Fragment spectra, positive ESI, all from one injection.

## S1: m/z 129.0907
above 70% of base peak:
83.086 [C6H11+ (CH2O2 lost)]
30-70%:
55.055 [C4H7+ (C3H6O2 lost)] 69.070 [C5H9+ (C2H4O2 lost)]
10-30%:
111.080 [C7H11O+ (H2O lost)]
below 10%:
55.018 [C3H3O+ (C4H10O lost)] 129.091 [C7H13O2+ precursor]
What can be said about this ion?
C7H13O2+; most likely C7H12O2 as [M+H]+. No structure assigned. It comes off at 7.0 min.
Possible structures for C7H12O2 [M+H]+ (probability): CCC1CCCC(=O)O1 (0.04); 4-butan-2-yloxetan-2-one, CCC(C)C1CC(=O)O1 (0.04); CC1CCC(=O)OC1C (0.04); not listed (0.88)

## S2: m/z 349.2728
above 70% of base peak:
179.143 [C12H19O+ (C10H18O2 lost)] 349.274 [C22H37O3+ precursor]
10-30%:
123.080 [C8H11O+] 293.210
below 10%:
81.070 [C6H9+] 93.070 [C7H9+] 95.085 [C7H11+] 107.086 [C8H11+] 109.065 [C7H9O+] 119.086 [C9H11+] 180.146 331.264 [C22H35O2+ (H2O lost)]
Annotation?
Composition C22H37O3+; not identified further. It comes off at 7.0 min.

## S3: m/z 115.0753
above 70% of base peak:
69.070 [C5H9+ (CH2O2 lost)]
10-30%:
73.065 [C4H9O+ (C2H2O lost)] 97.065 [C6H9O+ (H2O lost)]
below 10%:
55.055 [C4H7+ (C2H4O2 lost)] 72.937 74.938 115.075 [C6H11O2+ precursor]
Identity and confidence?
C6H11O2+; most likely C6H10O2 as [M+H]+. No structure assigned. Likely class: Lactones. It comes off at 7.0 min.

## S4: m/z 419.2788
above 70% of base peak:
167.070 [C9H11O3+]
30-70%:
151.075 [C9H11O2+] 401.268 [C25H37O4+ (H2O lost)]
10-30%:
69.070 [C5H9+] 81.070 [C6H9+] 95.086 [C7H11+] 109.101 [C8H13+] 137.059 [C8H9O2+] 177.091 [C11H13O2+] 189.091 [C12H13O2+] 203.106 [C13H15O2+] 207.102 [C12H15O3+]
below 10%:
107.086 [C8H11+] 121.101 [C9H13+] 163.148 [C12H19+] 165.055 [C9H9O3+] 165.091 [C10H13O2+] 383.258 [C25H35O3+ (2 H2O lost)]
What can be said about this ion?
Composition C25H39O5+; not identified further. It comes off at 7.1 min.

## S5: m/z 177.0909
above 70% of base peak:
177.091 [C11H13O2+ precursor]
10-30%:
121.065 [C8H9O+ (C3H4O lost)] 149.096 [C10H13O+ (CO lost)]
below 10%:
81.070 [C6H9+ (C5H4O2 lost)] 83.013 [C4H3O2+ (C7H10 lost)] 91.054 [C7H7+ (C4H6O2 lost)] 93.070 [C7H9+ (C4H4O2 lost)] 95.086 [C7H11+ (C4H2O2 lost)] 97.028 [C5H5O2+ (C6H8 lost)] 107.086 [C8H11+ (C3H2O2 lost)] 109.101 119.050 [C8H7O+ (C3H6O lost)] 121.101 [C9H13+ (C2O2 lost)] 131.086 [C10H11+ (CH2O2 lost)] 135.117 153.937 159.080 [C11H11O+ (H2O lost)] 162.068 [C10H10O2+•]
What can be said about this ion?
Composition C11H13O2+; not identified further. Co-elutes with S4, which gives this ion as a fragment: possibly formed in the source. It comes off at 7.1 min.

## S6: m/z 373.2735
above 70% of base peak:
137.060 [C8H9O2+] 177.091 [C11H13O2+ (C13H24O lost)]
30-70%:
163.075 [C10H11O2+] 191.107 [C12H15O2+ (C12H22O lost)]
10-30%:
81.070 [C6H9+] 147.081 [C10H11O+] 161.096 [C11H13O+] 175.111 [C12H15O+ (C12H22O2 lost)] 373.274 [C24H37O3+ precursor]
below 10%:
95.085 [C7H11+] 109.101 [C8H13+] 121.065 [C8H9O+] 355.263 [C24H35O2+ (H2O lost)]
Which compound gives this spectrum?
Composition C24H37O3+; not identified further. It comes off at 7.1 min.

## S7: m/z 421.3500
above 70% of base peak:
89.060
30-70%:
57.070 [C4H9+] 71.086 [C5H11+] 85.101 [C6H13+] 133.086
10-30%:
239.149 [C10H23O6+ (C13H26 lost)]
below 10%:
69.070 [C5H9+] 151.097 [C6H15O4+] 177.112
What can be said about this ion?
C23H49O6+; most likely C23H48O6 as [M+H]+. No structure assigned. It comes off at 7.1 min.
Possible structures for C23H48O6 [M+H]+ (probability): 2-[2-[2-[2-(2-tridecoxyethoxy)ethoxy]ethoxy]ethoxy]ethanol, CCCCCCCCCCCCCOCCOCCOCCOCCOCCO (0.48); not listed (0.52)

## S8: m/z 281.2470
above 70% of base peak:
71.086 [C5H11+] 81.070 [C6H9+]
30-70%:
57.070 [C4H9+] 67.055 [C5H7+] 95.085 [C7H11+ (C11H22O2 lost)] 107.085 [C8H11+ (C10H22O2 lost)] 109.101 [C8H13+ (C10H20O2 lost)] 123.117 [C9H15+ (C9H18O2 lost)] 141.127 [C9H17O+ (C9H16O lost)]
10-30%:
55.055 [C4H7+] 69.070 [C5H9+] 79.054 [C6H7+] 83.086 [C6H11+ (C12H22O2 lost)] 91.054 [C7H7+ (C11H26O2 lost)] 97.101 [C7H13+ (C11H20O2 lost)] 121.101 [C9H13+ (C9H20O2 lost)] 133.101 [C10H13+ (C8H20O2 lost)] 281.247 [C18H33O2+ precursor]
Identity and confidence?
Composition C18H33O2+; not identified further. It comes off at 7.1 min.

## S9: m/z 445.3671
above 70% of base peak:
165.091 [C10H13O2+]
10-30%:
177.091 [C11H13O2+] 191.106 [C12H15O2+]
below 10%:
81.070 [C6H9+] 151.076 [C9H11O2+] 205.122 [C13H17O2+]
What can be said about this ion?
Composition C29H49O3+; not identified further. It comes off at 7.1 min.

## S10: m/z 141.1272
above 70% of base peak:
57.070 [C4H9+ (C5H8O lost)]
30-70%:
71.086 [C5H11+ (C4H6O lost)] 81.070 [C6H9+ (C3H8O lost)]
10-30%:
67.055 [C5H7+ (C4H10O lost)]
below 10%:
55.055 [C4H7+ (C5H10O lost)] 95.086 [C7H11+ (C2H6O lost)]
Annotation?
Composition C9H17O+; not identified further. It comes off at 7.1 min.

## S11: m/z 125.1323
above 70% of base peak:
69.070 [C5H9+ (C4H8 lost)]
10-30%:
55.055 [C4H7+ (C5H10 lost)] 83.086 [C6H11+ (C3H6 lost)]
below 10%:
57.070 [C4H9+ (C5H8 lost)] 81.070 [C6H9+ (C3H8 lost)]
Identity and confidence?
Composition C9H17+; not identified further. It comes off at 7.2 min.

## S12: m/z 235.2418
above 70% of base peak:
81.070 [C6H9+ (C11H22 lost)] 95.085 [C7H11+ (C10H20 lost)] 109.101 [C8H13+ (C9H18 lost)]
30-70%:
67.055 [C5H7+ (C12H24 lost)] 123.117 [C9H15+ (C8H16 lost)] 235.242 [C17H31+ precursor]
10-30%:
69.070 [C5H9+ (C12H22 lost)] 83.086 [C6H11+ (C11H20 lost)] 137.132 [C10H17+ (C7H14 lost)]
below 10%:
55.055 [C4H7+ (C13H24 lost)] 57.070 [C4H9+ (C13H22 lost)] 97.101 [C7H13+ (C10H18 lost)] 151.148 [C11H19+ (C6H12 lost)]
Annotation?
Composition C17H31+; not identified further. It comes off at 7.2 min.
Possible structures (probability): heptadeca-8,10-dien-7-ol, CCCCCCC=CC=CC(O)CCCCCC as [M+H-H2O]+ (0.14); heptadeca-9,11-dien-8-ol, CCCCCC=CC=CC(O)CCCCCCC as [M+H-H2O]+ (0.14); heptadeca-7,9-dien-6-ol, CCCCCCCC=CC=CC(O)CCCCC as [M+H-H2O]+ (0.13); 3Z,6Z,9Z-Heptadecatriene, CCC=CCC=CCC=CCCCCCCC as [M+H]+ (0.08); not listed (0.51)

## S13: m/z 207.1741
above 70% of base peak:
189.164 [C14H21+ (H2O lost)] 207.174 [C14H23O+ precursor]
30-70%:
81.070 [C6H9+ (C8H14O lost)] 95.086 [C7H11+ (C7H12O lost)] 109.101 [C8H13+ (C6H10O lost)] 133.101 [C10H13+ (C4H10O lost)]
10-30%:
67.055 [C5H7+ (C9H16O lost)] 91.054 [C7H7+ (C7H16O lost)] 93.070 [C7H9+ (C7H14O lost)] 105.070 [C8H9+ (C6H14O lost)] 107.086 [C8H11+ (C6H12O lost)] 119.086 [C9H11+ (C5H12O lost)] 121.101 [C9H13+ (C5H10O lost)] 123.117 [C9H15+ (C5H8O lost)] 147.117 [C11H15+ (C3H8O lost)] 149.132 [C11H17+ (C3H6O lost)] 161.132 [C12H17+ (C2H6O lost)] 163.148 [C12H19+ (C2H4O lost)]
What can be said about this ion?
Composition C14H23O+; not identified further. It comes off at 7.2 min.

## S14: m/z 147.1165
above 70% of base peak:
105.070 [C8H9+ (C3H6 lost)] 119.085 [C9H11+ (C2H4 lost)] 147.117 [C11H15+ precursor]
30-70%:
91.054 [C7H7+ (C4H8 lost)]
below 10%:
67.055 [C5H7+ (C6H8 lost)] 69.070 [C5H9+ (C6H6 lost)] 79.054 [C6H7+ (C5H8 lost)] 81.070 [C6H9+ (C5H6 lost)] 93.070 [C7H9+ (C4H6 lost)] 145.101
Which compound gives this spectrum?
Composition C11H15+; not identified further. May be an in-source fragment of S13. It comes off at 7.2 min.

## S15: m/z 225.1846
above 70% of base peak:
69.070 [C5H9+ (C9H16O2 lost)] 95.086 [C7H11+ (C7H14O2 lost)] 189.164 [C14H21+ (2 H2O lost)]
30-70%:
55.055 [C4H7+ (C10H18O2 lost)] 81.070 [C6H9+ (C8H16O2 lost)] 83.086 [C6H11+ (C8H14O2 lost)] 97.101 [C7H13+ (C7H12O2 lost)] 109.101 [C8H13+ (C6H12O2 lost)] 119.086 [C9H11+ (C5H14O2 lost)] 123.117 [C9H15+ (C5H10O2 lost)] 133.101 147.117 [C11H15+ (C3H10O2 lost)] 165.164 [C12H21+ (C2H4O2 lost)] 207.174 [C14H23O+ (H2O lost)]
10-30%:
67.055 [C5H7+ (C9H18O2 lost)] 105.070 [C8H9+ (C6H16O2 lost)] 107.086 [C8H11+ (C6H14O2 lost)] 163.148 [C12H19+ (C2H6O2 lost)]
Which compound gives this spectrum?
Level 3: related to the [M+H-H2O]+ ion of 12-Hydroxy lauric acid, O=C(O)CCCCCCCCCCCO, with +C2H2 (+26.0157 Da). That gives C14H25O2+. Suggests C2H2 more (two carbons and a double bond). The link is tentative. It comes off at 7.2 min.

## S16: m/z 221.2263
above 70% of base peak:
81.070 [C6H9+ (C10H20 lost)] 95.085 [C7H11+ (C9H18 lost)]
30-70%:
67.055 [C5H7+ (C11H22 lost)] 109.101 [C8H13+ (C8H16 lost)] 123.117 [C9H15+ (C7H14 lost)] 203.179
10-30%:
69.070 [C5H9+ (C11H20 lost)] 83.086 [C6H11+ (C10H18 lost)] 93.070 [C7H9+ (C9H20 lost)] 121.101 [C9H13+ (C7H16 lost)] 133.101 137.132 [C10H17+ (C6H12 lost)] 147.117 151.148 [C11H19+ (C5H10 lost)] 178.111 187.117 221.226 [C16H29+ precursor]
below 10%:
107.085 [C8H11+ (C8H18 lost)]
Best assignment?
Composition C16H29+; not identified further. It comes off at 7.2 min.

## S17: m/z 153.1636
above 70% of base peak:
69.070 [C5H9+ (C6H12 lost)]
30-70%:
55.055 [C4H7+ (C7H14 lost)] 83.086 [C6H11+ (C5H10 lost)] 95.086 [C7H11+ (C4H10 lost)] 97.101 [C7H13+ (C4H8 lost)] 107.086 135.117
10-30%:
57.070 [C4H9+ (C7H12 lost)] 67.055 [C5H7+ (C6H14 lost)] 79.054 81.070 [C6H9+ (C5H12 lost)] 93.070 97.065 109.101 [C8H13+ (C3H8 lost)]
below 10%:
57.034 83.049 111.081 111.117 [C8H15+ (C3H6 lost)]
Which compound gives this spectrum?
Composition C11H21+; not identified further. It comes off at 7.2 min.

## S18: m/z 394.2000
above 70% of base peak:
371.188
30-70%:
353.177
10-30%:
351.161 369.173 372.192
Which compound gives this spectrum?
Unknown. It comes off at 7.2 min.

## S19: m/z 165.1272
above 70% of base peak:
67.055 [C5H7+ (C6H10O lost)] 81.070 [C6H9+ (C5H8O lost)] 147.117 [C11H15+ (H2O lost)] 165.127 [C11H17O+ precursor]
30-70%:
95.086 [C7H11+ (C4H6O lost)] 109.101 [C8H13+ (C3H4O lost)] 119.086 [C9H11+ (C2H6O lost)] 121.101 [C9H13+ (C2H4O lost)] 137.096 [C9H13O+ (C2H4 lost)]
10-30%:
79.054 [C6H7+ (C5H10O lost)] 91.054 [C7H7+ (C4H10O lost)] 93.070 [C7H9+ (C4H8O lost)] 105.070 [C8H9+ (C3H8O lost)] 107.086 [C8H11+ (C3H6O lost)]
below 10%:
69.070 [C5H9+ (C6H8O lost)] 115.964 122.073 [C8H10O+•] 123.117 [C9H15+ (C2H2O lost)]
What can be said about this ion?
Composition C11H17O+; not identified further. It comes off at 7.2 min.

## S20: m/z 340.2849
above 70% of base peak:
340.285 [C20H38NO3+ precursor]
30-70%:
60.045 [C2H6NO+]
10-30%:
69.070 [C5H9+] 81.070 [C6H9+] 83.086 [C6H11+] 95.085 [C7H11+] 97.101 [C7H13+] 142.159 [C9H20N+ (C11H18O3 lost)] 280.264 [C18H34NO+ (C2H4O2 lost)] 298.273 [C18H36NO2+ (C2H2O lost)]
below 10%:
55.055 [C4H7+] 57.070 [C4H9+] 107.086 [C8H11+] 109.101 [C8H13+] 111.117 [C8H15+] 137.096 [C9H13O+] 147.117 [C11H15+ (C9H23NO3 lost)] 322.272
Which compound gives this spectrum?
Composition C20H38NO3+; not identified further. It comes off at 7.2 min.

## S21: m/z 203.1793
above 70% of base peak:
203.180 [C15H23+ precursor]
30-70%:
133.101 [C10H13+ (C5H10 lost)] 147.117 [C11H15+ (C4H8 lost)]
10-30%:
91.054 [C7H7+ (C8H16 lost)] 95.086 [C7H11+ (C8H12 lost)] 105.070 [C8H9+ (C7H14 lost)] 107.086 [C8H11+ (C7H12 lost)] 119.086 [C9H11+ (C6H12 lost)] 121.101 [C9H13+ (C6H10 lost)] 161.133 [C12H17+ (C3H6 lost)]
below 10%:
67.055 [C5H7+ (C10H16 lost)] 81.070 [C6H9+ (C9H14 lost)] 93.070 [C7H9+ (C8H14 lost)] 109.101 [C8H13+ (C7H10 lost)] 111.968 123.117 [C9H15+ (C6H8 lost)] 135.117 [C10H15+ (C5H8 lost)] 175.149 [C13H19+ (C2H4 lost)]
Which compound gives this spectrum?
Composition C15H23+; not identified further. Possibly an in-source product of S16. It comes off at 7.2 min.

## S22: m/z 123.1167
above 70% of base peak:
81.070 [C6H9+ (C3H6 lost)]
10-30%:
67.055 [C5H7+ (C4H8 lost)] 72.937 79.054 [C6H7+ (C3H8 lost)] 90.948 123.117 [C9H15+ precursor]
below 10%:
55.055 [C4H7+ (C5H8 lost)] 95.086 [C7H11+ (C2H4 lost)]
Identity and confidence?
Composition C9H15+; not identified further. It comes off at 7.2 min.

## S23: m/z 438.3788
above 70% of base peak:
89.060
30-70%:
57.070 [C4H9+] 71.086 [C5H11+] 133.086
10-30%:
85.101 [C6H13+] 239.149 [C10H23O6+ (C13H29N lost)] 421.352 [C23H49O6+ (NH3 lost)]
below 10%:
69.070 [C5H9+] 95.086 [C7H11+] 121.101 [C9H13+] 159.117 [C12H15+] 177.111 217.053
What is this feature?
C23H52NO6+; most likely C23H48O6 as [M+NH4]+. No structure assigned. It comes off at 7.2 min.
Possible structures for C23H48O6 [M+NH4]+ (probability): 2-[2-[2-[2-(2-tridecoxyethoxy)ethoxy]ethoxy]ethoxy]ethanol, CCCCCCCCCCCCCOCCOCCOCCOCCOCCO (0.30); not listed (0.70)

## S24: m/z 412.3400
above 70% of base peak:
86.097 [C5H12N+]
30-70%:
132.102 [C6H14NO2+]
10-30%:
81.070 [C6H9+] 95.086 [C7H11+] 109.101 [C8H13+] 343.223 366.336 [C23H44NO2+ (CH2O2 lost)]
below 10%:
57.070 [C4H9+] 83.086 [C6H11+] 151.075 [C9H11O2+] 313.795
Best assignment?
Composition C24H46NO4+; not identified further. Likely class: Carboxylic acids and derivatives. It comes off at 7.3 min.

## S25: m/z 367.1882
above 70% of base peak:
180.990 [C4H6O6P+ (C12H26O lost)]
30-70%:
152.995 [C3H6O5P+]
10-30%:
162.979 [C4H4O5P+]
below 10%:
125.019 199.001 325.061
What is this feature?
C16H32O7P+; most likely C16H31O7P as [M+H]+. No structure assigned. Likely class: Organic phosphonic acids and derivatives. It comes off at 7.3 min.
Possible structures for C16H31O7P [M+H]+ (probability): CCCCOC(=O)CC(C(=O)O)P(=O)(OCCCC)OCCCC (in silico) (0.07); CCCCOC(=O)CC(C(=O)OCCCC)P(=O)(OCC)OCC (in silico) (0.05); not listed (0.88)

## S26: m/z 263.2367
above 70% of base peak:
263.237 [C18H31O+ precursor]
30-70%:
67.055 [C5H7+ (C13H24O lost)] 81.070 [C6H9+ (C12H22O lost)] 95.086 [C7H11+ (C11H20O lost)] 109.101 [C8H13+ (C10H18O lost)] 245.226 [C18H29+ (H2O lost)]
10-30%:
57.070 [C4H9+] 69.070 [C5H9+ (C13H22O lost)] 83.086 [C6H11+ (C12H20O lost)] 93.070 [C7H9+ (C11H22O lost)] 107.086 [C8H11+ (C10H20O lost)] 121.101 [C9H13+ (C9H18O lost)] 123.117 [C9H15+ (C9H16O lost)] 133.101 [C10H13+ (C8H18O lost)] 135.117 [C10H15+ (C8H16O lost)] 147.117 [C11H15+ (C7H16O lost)] 149.133 [C11H17+ (C7H14O lost)] 161.133 [C12H17+ (C6H14O lost)]
Best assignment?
Composition C18H31O+; not identified further. Likely class: Fatty Acyls. It comes off at 7.4 min.

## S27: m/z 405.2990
above 70% of base peak:
151.076 [C9H11O2+]
10-30%:
191.107 [C12H15O2+] 205.122 [C13H17O2+]
below 10%:
152.080 387.289 [C25H39O3+ (H2O lost)] 405.296 [C25H41O4+ precursor]
What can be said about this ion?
Composition C25H41O4+; not identified further. Likely class: Prenol lipids. It comes off at 7.4 min.

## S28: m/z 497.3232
above 70% of base peak:
155.010 [C3H8O5P+]
30-70%:
98.984 [H4O4P+]
10-30%:
173.021 [C3H10O6P+] 229.047 [C6H14O7P+]
below 10%:
57.070 [C4H9+] 89.060 [C4H9O2+] 97.101 [C7H13+]
Which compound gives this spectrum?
Lipid LPG O-18:1 (C24H49O8P, [M+H]+); chains and positions are not fixed. It comes off at 7.5 min.

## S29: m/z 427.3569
above 70% of base peak:
165.091 [C10H13O2+]
30-70%:
203.107 [C13H15O2+]
10-30%:
189.090 [C12H13O2+] 427.358 [C29H47O2+ precursor]
below 10%:
57.070 [C4H9+] 69.070 [C5H9+] 81.070 [C6H9+] 83.086 [C6H11+] 95.086 [C7H11+] 97.101 [C7H13+] 109.101 [C8H13+] 149.096 [C10H13O+] 166.095 177.091 [C11H13O2+] 191.107 [C12H15O2+] 205.123 [C13H17O2+] 217.122 [C14H17O2+] 231.138 [C15H19O2+ (C14H28 lost)]
Identity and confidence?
Composition C29H47O2+; not identified further. It comes off at 7.5 min.

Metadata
Sample origin: Homo sapiens
Acquired on: Q Exactive
Preparation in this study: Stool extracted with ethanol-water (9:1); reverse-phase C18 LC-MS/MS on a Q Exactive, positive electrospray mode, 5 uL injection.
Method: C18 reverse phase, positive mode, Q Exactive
Time: visit 1
Extract: ethanol-water (9:1)
Treatment: sleep restriction/sleep loss
Material: stool
Project: ONR Primary - Stool
